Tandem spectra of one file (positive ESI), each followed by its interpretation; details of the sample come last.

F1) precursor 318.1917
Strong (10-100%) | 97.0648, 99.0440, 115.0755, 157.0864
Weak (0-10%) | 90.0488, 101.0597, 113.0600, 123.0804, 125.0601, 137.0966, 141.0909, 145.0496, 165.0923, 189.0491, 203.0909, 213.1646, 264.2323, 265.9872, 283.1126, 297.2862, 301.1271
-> C15H28NO6+; most likely C15H24O6 as [M+NH4]+. No structure assigned. RT 1.4 min.
Annotated peaks: 157.0864 C8H13O3+; 145.0496 C6H9O4+; 137.0966 C9H13O+; 125.0601 C7H9O2+; 123.0804 C8H11O+; 115.0755 C6H11O2+; 113.0600 C6H9O2+; 101.0597 C5H9O2+; 99.0440 C5H7O2+; 97.0648 C6H9O+

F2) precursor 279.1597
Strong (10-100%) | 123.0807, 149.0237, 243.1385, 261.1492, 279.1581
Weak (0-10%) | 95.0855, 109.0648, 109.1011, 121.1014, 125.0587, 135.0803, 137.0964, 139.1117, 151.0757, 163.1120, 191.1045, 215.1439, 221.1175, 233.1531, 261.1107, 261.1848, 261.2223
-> C16H23O4+; most likely C16H22O4 as [M+H]+. No structure assigned. RT 1.5 min.
Annotated peaks: 279.1581 C16H23O4+ precursor; 261.1492 C16H21O3+ (H2O lost); 243.1385 C16H19O2+ (2 H2O lost); 221.1175 C13H17O3+ (C3H6O lost); 215.1439 C15H19O+ (CH2O2 + H2O lost); 163.1120 C11H15O+; 151.0757 C9H11O2+; 149.0237 C8H5O3+; 139.1117 C9H15O+; 137.0964 C9H13O+; 135.0803 C9H11O+; 123.0807 C8H11O+; 121.1014 C9H13+; 109.1011 C8H13+; 109.0648 C7H9O+; 95.0855 C7H11+
Ranked candidates for C16H22O4 [M+H]+: 0.12 Dibutyl phthalate, CCCCOC(=O)c1ccccc1C(=O)OCCCC; 0.04 Octyl hydrogen phthalate, CCCCCCCCOC(=O)c1ccccc1C(=O)O; 0.84 something else

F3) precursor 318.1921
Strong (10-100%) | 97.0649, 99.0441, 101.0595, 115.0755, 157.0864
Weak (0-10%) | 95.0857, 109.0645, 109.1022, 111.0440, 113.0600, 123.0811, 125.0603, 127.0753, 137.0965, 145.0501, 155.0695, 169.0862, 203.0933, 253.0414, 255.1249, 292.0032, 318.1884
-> C15H28NO6+; most likely C15H24O6 as [M+NH4]+. No structure assigned. RT 1.9 min.
Annotated peaks: 318.1884 C15H28NO6+ precursor; 169.0862 C9H13O3+; 157.0864 C8H13O3+; 145.0501 C6H9O4+; 123.0811 C8H11O+; 115.0755 C6H11O2+; 113.0600 C6H9O2+; 111.0440 C6H7O2+; 109.0645 C7H9O+; 101.0595 C5H9O2+; 99.0441 C5H7O2+; 97.0649 C6H9O+; 95.0857 C7H11+

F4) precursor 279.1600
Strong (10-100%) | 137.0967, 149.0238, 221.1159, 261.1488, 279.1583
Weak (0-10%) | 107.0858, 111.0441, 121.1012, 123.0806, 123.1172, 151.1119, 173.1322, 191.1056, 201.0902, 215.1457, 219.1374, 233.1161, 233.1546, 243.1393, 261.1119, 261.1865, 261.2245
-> Ion formula C16H23O4+; adduct and structure open. RT 1.9 min.
Annotated peaks: 279.1583 C16H23O4+ precursor; 261.1488 C16H21O3+ (H2O lost); 243.1393 C16H19O2+ (2 H2O lost); 233.1546 C15H21O2+ (CH2O2 lost); 173.1322 C13H17+; 151.1119 C10H15O+; 149.0238 C8H5O3+; 137.0967 C9H13O+; 123.1172 C9H15+; 123.0806 C8H11O+; 121.1012 C9H13+; 111.0441 C6H7O2+; 107.0858 C8H11+

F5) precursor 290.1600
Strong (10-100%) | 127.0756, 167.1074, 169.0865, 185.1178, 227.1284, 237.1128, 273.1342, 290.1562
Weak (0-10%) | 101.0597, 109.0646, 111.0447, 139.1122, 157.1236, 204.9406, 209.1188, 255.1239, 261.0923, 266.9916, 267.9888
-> Ion formula C13H24NO6+; adduct and structure open. RT 2.0 min.
Annotated peaks: 273.1342 C13H21O6+ (NH3 lost); 255.1239 C13H19O5+ (H2O + NH3 lost); 237.1128 C13H17O4+ (2 H2O + NH3 lost); 227.1284 C12H19O4+ (CH5NO2 lost); 185.1178 C10H17O3+; 169.0865 C9H13O3+; 167.1074 C10H15O2+; 139.1122 C9H15O+; 127.0756 C7H11O2+; 111.0447 C6H7O2+; 101.0597 C5H9O2+

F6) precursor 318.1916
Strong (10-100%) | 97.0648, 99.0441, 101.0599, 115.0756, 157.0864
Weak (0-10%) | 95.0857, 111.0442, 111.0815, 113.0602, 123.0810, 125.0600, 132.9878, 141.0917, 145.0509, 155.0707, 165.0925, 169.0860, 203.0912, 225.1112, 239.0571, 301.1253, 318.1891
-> C15H28NO6+; most likely C15H24O6 as [M+NH4]+. No structure assigned. RT 2.0 min.
Annotated peaks: 318.1891 C15H28NO6+ precursor; 169.0860 C9H13O3+; 157.0864 C8H13O3+; 145.0509 C6H9O4+; 125.0600 C7H9O2+; 123.0810 C8H11O+; 115.0756 C6H11O2+; 113.0602 C6H9O2+; 111.0815 C7H11O+; 111.0442 C6H7O2+; 101.0599 C5H9O2+; 99.0441 C5H7O2+; 97.0648 C6H9O+

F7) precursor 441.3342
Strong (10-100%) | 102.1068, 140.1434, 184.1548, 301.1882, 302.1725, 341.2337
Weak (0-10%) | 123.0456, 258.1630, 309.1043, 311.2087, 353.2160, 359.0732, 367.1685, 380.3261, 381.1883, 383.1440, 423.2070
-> Not annotated. RT 3.0 min.

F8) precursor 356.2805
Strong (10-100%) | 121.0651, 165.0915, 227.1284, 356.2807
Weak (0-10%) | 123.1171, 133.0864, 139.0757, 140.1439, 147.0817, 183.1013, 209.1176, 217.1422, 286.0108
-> Ion formula C20H38NO4+; adduct and structure open. RT 3.6 min.
Annotated peaks: 356.2807 C20H38NO4+ precursor; 227.1284 C12H19O4+; 165.0915 C10H13O2+; 139.0757 C8H11O2+; 123.1171 C9H15+; 121.0651 C8H9O+

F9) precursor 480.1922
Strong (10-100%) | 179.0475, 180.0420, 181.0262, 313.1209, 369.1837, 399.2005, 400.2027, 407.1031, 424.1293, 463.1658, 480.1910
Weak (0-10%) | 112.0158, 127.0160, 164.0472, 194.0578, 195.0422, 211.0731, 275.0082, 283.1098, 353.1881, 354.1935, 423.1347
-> C25H32NNaO5P+ fits the precursor and fragments; [M+Na]+ of C25H32NO5P. Structure not assigned. RT 3.9 min.
Annotated peaks: 480.1910 C25H32NNaO5P+ precursor; 463.1658 C25H29NaO5P+ (NH3 lost); 424.1293 C21H24NNaO5P+ (C4H8 lost); 407.1031 C21H21NaO5P+ (C4H11N lost); 275.0082 C11H9NaO5P+

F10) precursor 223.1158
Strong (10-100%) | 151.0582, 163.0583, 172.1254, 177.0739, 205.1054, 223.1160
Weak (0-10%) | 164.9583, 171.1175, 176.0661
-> C13H19OS+; most likely C13H18OS as [M+H]+. No structure assigned. Class: Thiophenols. RT 3.9 min.
Annotated peaks: 223.1160 C13H19OS+ precursor; 205.1054 C13H17S+ (H2O lost); 177.0739 C11H13S+ (C2H6O lost); 172.1254 C13H16+•; 163.0583 C10H11S+ (C3H8O lost); 151.0582 C9H11S+ (C4H8O lost)

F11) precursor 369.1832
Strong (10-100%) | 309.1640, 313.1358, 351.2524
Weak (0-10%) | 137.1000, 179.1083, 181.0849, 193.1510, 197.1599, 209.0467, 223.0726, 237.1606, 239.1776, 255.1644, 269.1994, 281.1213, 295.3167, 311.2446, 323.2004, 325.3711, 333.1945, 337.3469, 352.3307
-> Unassigned. RT 5.0 min.

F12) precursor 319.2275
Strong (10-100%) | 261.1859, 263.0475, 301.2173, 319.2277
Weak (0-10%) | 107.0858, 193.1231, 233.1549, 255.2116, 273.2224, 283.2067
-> Ion formula C20H31O3+; adduct and structure open. RT 5.1 min.
Annotated peaks: 319.2277 C20H31O3+ precursor; 301.2173 C20H29O2+ (H2O lost); 273.2224 C19H29O+ (CH2O2 lost); 261.1859 C17H25O2+ (C3H6O lost)

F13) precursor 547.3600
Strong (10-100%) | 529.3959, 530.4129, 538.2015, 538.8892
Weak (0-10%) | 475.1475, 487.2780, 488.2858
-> No confident match or formula. RT 5.9 min.

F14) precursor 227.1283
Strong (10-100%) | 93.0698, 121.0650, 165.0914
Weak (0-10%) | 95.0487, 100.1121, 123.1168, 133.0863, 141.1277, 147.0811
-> C12H19O4+; most likely C12H18O4 as [M+H]+. No structure assigned. RT 6.4 min.
Annotated peaks: 165.0914 C10H13O2+ (C2H6O2 lost); 141.1277 C9H17O+ (C3H2O3 lost); 121.0650 C8H9O+; 93.0698 C7H9+
Ranked candidates for C12H18O4 [M+H]+: 0.24 2-[2-(2-phenoxyethoxy)ethoxy]ethanol, OCCOCCOCCOc1ccccc1; 0.76 something else

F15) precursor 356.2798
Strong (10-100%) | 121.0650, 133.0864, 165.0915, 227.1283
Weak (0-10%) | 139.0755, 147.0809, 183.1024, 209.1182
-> Ion formula C20H38NO4+; adduct and structure open. Class: Benzene and substituted derivatives. RT 6.4 min.
Annotated peaks: 227.1283 C12H19O4+; 165.0915 C10H13O2+; 139.0755 C8H11O2+; 121.0650 C8H9O+

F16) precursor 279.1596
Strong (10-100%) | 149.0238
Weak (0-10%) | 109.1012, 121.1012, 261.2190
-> C16H23O4+; most likely C16H22O4 as [M+H]+. No structure assigned. RT 6.7 min.
Annotated peaks: 149.0238 C8H5O3+
Ranked candidates for C16H22O4 [M+H]+: 0.30 Dibutyl phthalate, CCCCOC(=O)c1ccccc1C(=O)OCCCC; 0.12 MEHP, CCCCC(CC)COC(=O)c1ccccc1C(=O)O; 0.07 Octyl hydrogen phthalate, CCCCCCCCOC(=O)c1ccccc1C(=O)O; 0.07 Diisobutyl phthalate, CC(C)COC(=O)c1ccccc1C(=O)OCC(C)C; 0.44 something else

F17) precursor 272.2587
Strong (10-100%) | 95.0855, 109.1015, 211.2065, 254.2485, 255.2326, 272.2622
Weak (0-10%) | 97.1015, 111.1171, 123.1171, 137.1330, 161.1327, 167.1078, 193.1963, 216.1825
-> Formula C16H33NO2, ion [M+H]+. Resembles Myristoyl Ethanolamide (CCCCCCCCCCCCCC(=O)NCCO) but not peak for peak; possibly an isomer. In shorthand, NAE 14:0. Branching and double-bond position are not determined by this spectrum. Belongs to Organic nitrogen compounds > Organonitrogen compounds. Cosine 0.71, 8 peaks. RT 7.2 min.
Annotated peaks: 272.2622 C16H34NO2+ precursor; 255.2326 C16H31O2+ (NH3 lost); 254.2485 C16H32NO+ (H2O lost); 211.2065 C14H27O+ (C2H7NO lost); 123.1171 C9H15+; 111.1171 C8H15+; 109.1015 C8H13+; 97.1015 C7H13+; 95.0855 C7H11+

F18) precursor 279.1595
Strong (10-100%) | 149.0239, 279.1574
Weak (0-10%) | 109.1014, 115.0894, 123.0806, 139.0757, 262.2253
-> C16H23O4+; most likely C16H22O4 as [M+H]+. No structure assigned. Class: Benzene and substituted derivatives. RT 7.4 min.
Annotated peaks: 279.1574 C16H23O4+ precursor; 149.0239 C8H5O3+
Ranked candidates for C16H22O4 [M+H]+: 0.22 Dibutyl phthalate, CCCCOC(=O)c1ccccc1C(=O)OCCCC; 0.05 Octyl hydrogen phthalate, CCCCCCCCOC(=O)c1ccccc1C(=O)O; 0.03 Diisobutyl phthalate, CC(C)COC(=O)c1ccccc1C(=O)OCC(C)C; 0.70 something else

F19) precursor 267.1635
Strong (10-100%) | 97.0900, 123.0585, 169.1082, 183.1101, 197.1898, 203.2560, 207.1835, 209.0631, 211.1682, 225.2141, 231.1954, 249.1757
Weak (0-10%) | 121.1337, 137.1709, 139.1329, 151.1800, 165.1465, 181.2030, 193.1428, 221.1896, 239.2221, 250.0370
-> Not annotated. RT 7.4 min.

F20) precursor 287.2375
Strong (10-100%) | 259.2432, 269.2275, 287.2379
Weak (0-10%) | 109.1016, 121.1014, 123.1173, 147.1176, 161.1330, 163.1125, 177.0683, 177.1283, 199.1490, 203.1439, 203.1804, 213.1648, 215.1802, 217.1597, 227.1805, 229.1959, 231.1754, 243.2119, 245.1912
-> Ion formula C20H31O+; adduct and structure open. RT 7.4 min.
Annotated peaks: 287.2379 C20H31O+ precursor; 269.2275 C20H29+ (H2O lost); 259.2432 C19H31+ (CO lost); 245.1912 C17H25O+ (C3H6 lost); 243.2119 C18H27+ (C2H4O lost); 231.1754 C16H23O+ (C4H8 lost); 229.1959 C17H25+ (C3H6O lost); 227.1805 C17H23+ (C3H8O lost); 217.1597 C15H21O+ (C5H10 lost); 215.1802 C16H23+ (C4H8O lost); 213.1648 C16H21+ (C4H10O lost); 203.1804 C15H23+ (C5H8O lost); 203.1439 C14H19O+ (C6H12 lost); 199.1490 C15H19+ (C5H12O lost); 177.1283 C12H17O+; 163.1125 C11H15O+; 161.1330 C12H17+; 147.1176 C11H15+; 123.1173 C9H15+; 121.1014 C9H13+; 109.1016 C8H13+

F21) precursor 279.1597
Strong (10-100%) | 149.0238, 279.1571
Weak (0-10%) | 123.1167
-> C16H23O4+; most likely C16H22O4 as [M+H]+. No structure assigned. Class: Benzene and substituted derivatives. RT 9.5 min.
Annotated peaks: 279.1571 C16H23O4+ precursor; 149.0238 C8H5O3+
Ranked candidates for C16H22O4 [M+H]+: 0.30 Dibutyl phthalate, CCCCOC(=O)c1ccccc1C(=O)OCCCC; 0.04 Diisobutyl phthalate, CC(C)COC(=O)c1ccccc1C(=O)OCC(C)C; 0.04 Octyl hydrogen phthalate, CCCCCCCCOC(=O)c1ccccc1C(=O)O; 0.62 something else

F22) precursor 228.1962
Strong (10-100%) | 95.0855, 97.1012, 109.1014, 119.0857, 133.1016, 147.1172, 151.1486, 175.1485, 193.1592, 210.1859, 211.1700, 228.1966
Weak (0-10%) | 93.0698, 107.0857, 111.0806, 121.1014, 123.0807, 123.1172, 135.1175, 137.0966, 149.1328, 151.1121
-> Ion formula C13H26NO2+; adduct and structure open. Class: Fatty Acyls. RT 9.7 min.
Annotated peaks: 228.1966 C13H26NO2+ precursor; 211.1700 C13H23O2+ (NH3 lost); 210.1859 C13H24NO+ (H2O lost); 193.1592 C13H21O+ (H2O + NH3 lost); 175.1485 C13H19+ (2 H2O + NH3 lost); 151.1486 C11H19+ (C2H7NO2 lost); 151.1121 C10H15O+ (C3H11NO lost); 149.1328 C11H17+ (C2H9NO2 lost); 147.1172 C11H15+ (C2H11NO2 lost); 135.1175 C10H15+ (C3H11NO2 lost); 133.1016 C10H13+ (C3H13NO2 lost); 123.1172 C9H15+; 123.0807 C8H11O+; 121.1014 C9H13+; 119.0857 C9H11+; 111.0806 C7H11O+; 109.1014 C8H13+; 107.0857 C8H11+; 97.1012 C7H13+; 95.0855 C7H11+; 93.0698 C7H9+

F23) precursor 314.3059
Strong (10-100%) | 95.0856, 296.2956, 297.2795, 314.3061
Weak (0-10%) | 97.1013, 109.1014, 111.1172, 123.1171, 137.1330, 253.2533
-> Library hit: Heptadecanoyl Ethanolamide; C19H39NO2; [M+H]+; CCCCCCCCCCCCCCCCC(=O)NCCO. Lipid shorthand: NAE 17:0. Chain isomers are possible. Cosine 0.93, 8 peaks. RT 9.7 min.
Annotated peaks: 314.3061 C19H40NO2+ precursor; 297.2795 C19H37O2+ (NH3 lost); 296.2956 C19H38NO+ (H2O lost); 253.2533 C17H33O+ (C2H7NO lost); 123.1171 C9H15+; 111.1172 C8H15+; 109.1014 C8H13+; 97.1013 C7H13+; 95.0856 C7H11+

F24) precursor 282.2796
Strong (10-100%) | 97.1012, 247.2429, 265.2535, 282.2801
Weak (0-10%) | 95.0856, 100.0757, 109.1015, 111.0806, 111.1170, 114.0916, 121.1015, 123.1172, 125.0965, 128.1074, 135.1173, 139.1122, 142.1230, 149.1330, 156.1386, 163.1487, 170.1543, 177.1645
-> FA 18:1 amide, C18H35NO, [M+H]+ (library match). Double-bond position and branching are not determined. Compound class: fatty acid amide. RT 9.8 min.
Annotated peaks: 282.2801 C18H36NO+ precursor; 265.2535 C18H33O+ (NH3 lost); 247.2429 C18H31+ (H2O + NH3 lost); 170.1543 C10H20NO+; 156.1386 C9H18NO+; 149.1330 C11H17+; 142.1230 C8H16NO+; 139.1122 C9H15O+; 135.1173 C10H15+; 128.1074 C7H14NO+; 125.0965 C8H13O+; 123.1172 C9H15+; 121.1015 C9H13+; 114.0916 C6H12NO+; 111.1170 C8H15+; 111.0806 C7H11O+; 109.1015 C8H13+; 100.0757 C5H10NO+; 97.1012 C7H13+; 95.0856 C7H11+

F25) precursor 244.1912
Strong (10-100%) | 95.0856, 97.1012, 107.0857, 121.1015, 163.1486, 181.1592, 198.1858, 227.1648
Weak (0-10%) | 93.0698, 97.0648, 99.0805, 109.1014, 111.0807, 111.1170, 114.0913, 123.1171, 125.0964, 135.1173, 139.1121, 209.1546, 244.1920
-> Ion formula C13H26NO3+; adduct and structure open. RT 10.2 min.
Annotated peaks: 244.1920 C13H26NO3+ precursor; 227.1648 C13H23O3+ (NH3 lost); 198.1858 C12H24NO+ (CH2O2 lost); 181.1592 C12H21O+ (CH5NO2 lost); 163.1486 C12H19+ (CH7NO3 lost); 125.0964 C8H13O+; 121.1015 C9H13+; 111.1170 C8H15+; 111.0807 C7H11O+; 107.0857 C8H11+; 97.1012 C7H13+; 95.0856 C7H11+

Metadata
Source: Homo sapiens
Mass spectrometer: LTQ Velos ETD
Run details: method: lipidomics LC-MS/MS positive mode; material: cerebrospinal fluid; clinical group: reference population (no known metabolic disease)
Study: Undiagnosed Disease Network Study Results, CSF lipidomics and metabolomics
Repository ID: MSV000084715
